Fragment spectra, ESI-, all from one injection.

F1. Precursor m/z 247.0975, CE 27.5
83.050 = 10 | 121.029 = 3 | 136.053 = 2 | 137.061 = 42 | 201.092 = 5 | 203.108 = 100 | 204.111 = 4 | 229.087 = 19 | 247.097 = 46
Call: Ion formula C14H15O4-; adduct and structure open.
Annotated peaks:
  83.050 C5H7O-
  137.061 C8H9O2-
  201.092 C13H13O2- (loss of CH2O2)
  203.108 C13H15O2- (loss of CO2)
  229.087 C14H13O3- (loss of H2O)
  247.097 precursor

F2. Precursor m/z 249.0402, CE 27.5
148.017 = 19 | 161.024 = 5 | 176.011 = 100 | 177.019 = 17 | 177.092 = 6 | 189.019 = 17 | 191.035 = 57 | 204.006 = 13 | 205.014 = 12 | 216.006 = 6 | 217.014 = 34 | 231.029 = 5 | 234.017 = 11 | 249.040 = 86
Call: Ion formula C12H9O6-; adduct and structure open.
Annotated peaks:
  161.024 C9H5O3- (loss of C3H4O3)
  177.019 C9H5O4- (loss of C3H4O2)
  191.035 C10H7O4- (loss of C2H2O2)
  234.017 C11H6O6-•
  249.040 precursor

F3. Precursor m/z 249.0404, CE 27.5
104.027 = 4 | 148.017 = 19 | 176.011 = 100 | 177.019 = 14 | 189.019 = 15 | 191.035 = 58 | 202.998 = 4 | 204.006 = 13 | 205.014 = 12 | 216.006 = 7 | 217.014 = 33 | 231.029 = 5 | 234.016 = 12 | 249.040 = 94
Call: Ion formula C12H9O6-; adduct and structure open.
Annotated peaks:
  177.019 C9H5O4- (loss of C3H4O2)
  191.035 C10H7O4- (loss of C2H2O2)
  234.016 C11H6O6-•
  249.040 precursor

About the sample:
Species named by the depositors: Ficus carica
Instrument: Q Exactive
Project: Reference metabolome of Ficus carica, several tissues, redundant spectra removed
